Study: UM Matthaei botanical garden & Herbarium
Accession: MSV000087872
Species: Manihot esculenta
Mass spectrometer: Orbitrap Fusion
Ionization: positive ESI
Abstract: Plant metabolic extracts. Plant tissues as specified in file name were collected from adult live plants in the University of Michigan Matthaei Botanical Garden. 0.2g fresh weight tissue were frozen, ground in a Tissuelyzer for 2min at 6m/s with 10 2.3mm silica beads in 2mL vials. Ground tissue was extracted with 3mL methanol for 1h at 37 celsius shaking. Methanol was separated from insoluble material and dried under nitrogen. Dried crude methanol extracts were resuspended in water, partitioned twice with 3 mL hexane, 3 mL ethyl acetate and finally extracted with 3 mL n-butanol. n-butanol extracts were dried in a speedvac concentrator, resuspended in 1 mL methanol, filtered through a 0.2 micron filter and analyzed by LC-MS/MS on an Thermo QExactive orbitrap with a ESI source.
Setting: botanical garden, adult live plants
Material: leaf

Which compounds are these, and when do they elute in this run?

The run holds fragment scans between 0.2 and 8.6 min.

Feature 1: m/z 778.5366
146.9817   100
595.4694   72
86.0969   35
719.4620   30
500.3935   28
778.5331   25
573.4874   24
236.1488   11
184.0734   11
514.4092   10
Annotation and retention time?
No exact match. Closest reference: PC 34:1 ([M+Na]+ 782.5670), shifted by -4.0313 (-H4). Formula C42H78NO8P, [M+Na]+. Probably four fewer hydrogens (two more double bonds or rings); the site is not known. The link is tentative. RT = 497 s.
Peaks: 778.5331 C42H78NNaO8P+ precursor | 719.4620 C39H69NaO8P+ (loss of C3H9N) | 146.9817 C2H5NaO4P+ | 86.0969 C5H12N+

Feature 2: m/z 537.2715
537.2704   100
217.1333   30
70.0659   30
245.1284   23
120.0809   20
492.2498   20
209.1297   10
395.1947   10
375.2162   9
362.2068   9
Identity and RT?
Ion C29H37N4O6+, likely [M+H]+ of C29H36N4O6; structure open. Confidence 0.95. RT = 298 s.
Peaks: 537.2704 C29H37N4O6+ precursor | 492.2498 C28H34N3O5+ (loss of CH3NO) | 395.1947 C18H27N4O6+ (loss of C11H10) | 375.2162 C22H31O5+ (loss of C7H6N4O) | 362.2068 C19H28N3O4+ (loss of C10H9NO2) | 245.1284 C14H17N2O2+ | 217.1333 C13H17N2O+ | 209.1297 C11H17N2O2+ | 120.0809 C8H10N+ | 70.0659 C4H8N+

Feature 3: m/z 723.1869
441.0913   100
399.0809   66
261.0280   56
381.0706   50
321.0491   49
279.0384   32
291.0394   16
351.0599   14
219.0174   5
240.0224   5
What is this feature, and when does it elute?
Ion C23H39N4O20S+; neutral C23H38N4O20S, RDBE 7; structure open. RT = 111 s

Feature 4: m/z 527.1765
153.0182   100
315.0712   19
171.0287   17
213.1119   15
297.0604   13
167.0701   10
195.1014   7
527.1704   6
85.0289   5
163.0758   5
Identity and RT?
Ion C24H31O13+, likely [M+H]+ of C24H30O13; structure open. Confidence 0.99. RT = 239 s.
Peaks: 527.1704 C24H31O13+ precursor | 315.0712 C13H15O9+ | 297.0604 C13H13O8+ | 213.1119 C11H17O4+ | 195.1014 C11H15O3+ | 171.0287 C7H7O5+ | 167.0701 C9H11O3+ | 163.0758 C10H11O2+ | 153.0182 C7H5O4+ | 85.0289 C4H5O2+

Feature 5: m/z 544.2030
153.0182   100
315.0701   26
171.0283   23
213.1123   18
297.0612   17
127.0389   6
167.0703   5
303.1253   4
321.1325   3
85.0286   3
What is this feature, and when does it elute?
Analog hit: GG-DMC | COc1cc(C2OC3C(OC2CO)OC(COC(=O)c2cc(O)c(O)c(O)c2)C(O)C3O)cc(OC)c1O | [M+NH4]+ | delta -13.9793 | +H2 -O. Ion C24H34NO13+, neutral C24H30O13. Probably a carbonyl reduced to CH2; the site is not known. The link is tentative. RT = 240 s.
Peaks: 321.1325 C17H21O6+ | 315.0701 C13H15O9+ | 297.0612 C13H13O8+ | 171.0283 C7H7O5+ | 167.0703 C9H11O3+ | 153.0182 C7H5O4+ | 127.0389 C6H7O3+ | 85.0286 C4H5O2+

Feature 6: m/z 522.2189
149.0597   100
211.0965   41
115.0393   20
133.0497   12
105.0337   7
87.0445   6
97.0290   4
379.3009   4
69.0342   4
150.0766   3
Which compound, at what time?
Level 4: C22H32O13 | [M+NH4]+. RT = 272 s.
Peaks: 211.0965 C11H15O4+ | 149.0597 C9H9O2+ | 133.0497 C5H9O4+ | 115.0393 C5H7O3+ | 105.0337 C7H5O+ | 97.0290 C5H5O2+ | 87.0445 C4H7O2+

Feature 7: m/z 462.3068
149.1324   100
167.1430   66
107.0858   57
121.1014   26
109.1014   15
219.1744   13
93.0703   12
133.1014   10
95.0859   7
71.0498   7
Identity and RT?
Ion C23H44NO8+, likely [M+NH4]+ of C23H40O8; structure open. Confidence 0.90. RT = 309 s.
Peaks: 219.1744 C15H23O+ | 167.1430 C11H19O+ | 149.1324 C11H17+ | 133.1014 C10H13+ | 121.1014 C9H13+ | 109.1014 C8H13+ | 107.0858 C8H11+ | 95.0859 C7H11+ | 93.0703 C7H9+ | 71.0498 C4H7O+

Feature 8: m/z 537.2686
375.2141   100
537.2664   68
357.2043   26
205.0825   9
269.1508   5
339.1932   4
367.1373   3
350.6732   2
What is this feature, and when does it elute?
Ion C26H42NaO10+, likely [M+Na]+ of C26H42O10; structure open. Confidence 0.90. RT = 324 s.
Peaks: 537.2664 C26H42NaO10+ precursor | 375.2141 C20H32NaO5+ (loss of C6H10O5) | 357.2043 C20H30NaO4+ (loss of C6H12O6) | 339.1932 C20H28NaO3+ (loss of C6H14O7) | 269.1508 C16H22NaO2+

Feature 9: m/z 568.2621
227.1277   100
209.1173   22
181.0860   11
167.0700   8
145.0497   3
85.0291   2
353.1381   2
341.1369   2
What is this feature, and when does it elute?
Ion C24H42NO14+, likely [M+NH4]+ of C24H38O14; structure open. Confidence 0.93. RT = 266 s.
Peaks: 227.1277 C12H19O4+ | 209.1173 C12H17O3+ | 181.0860 C10H13O3+ | 167.0700 C9H11O3+

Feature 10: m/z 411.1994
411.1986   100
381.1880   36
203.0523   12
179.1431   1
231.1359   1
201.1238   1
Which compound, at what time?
Ion C19H32NaO8+, likely [M+Na]+ of C19H32O8; structure open. Confidence 0.97. RT = 276 s.
Peaks: 411.1986 C19H32NaO8+ precursor | 381.1880 C18H30NaO7+ (loss of CH2O) | 203.0523 C6H12NaO6+

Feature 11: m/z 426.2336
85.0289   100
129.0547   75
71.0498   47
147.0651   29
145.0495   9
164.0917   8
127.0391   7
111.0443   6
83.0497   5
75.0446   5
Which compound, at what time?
Ion C18H36NO10+, likely [M+NH4]+ of C18H32O10; structure open. Confidence 0.99. RT = 259 s.
Peaks: 164.0917 C6H14NO4+ | 147.0651 C6H11O4+ | 145.0495 C6H9O4+ | 129.0547 C6H9O3+ | 127.0391 C6H7O3+ | 111.0443 C6H7O2+ | 85.0289 C4H5O2+ | 83.0497 C5H7O+ | 75.0446 C3H7O2+ | 71.0498 C4H7O+
Ranked candidates for C18H32O10 [M+NH4]+: CCC=CCCOC1OC(COC2OC(C)C(O)C(O)C2O)C(O)C(O)C1O 0.17 | something else 0.83
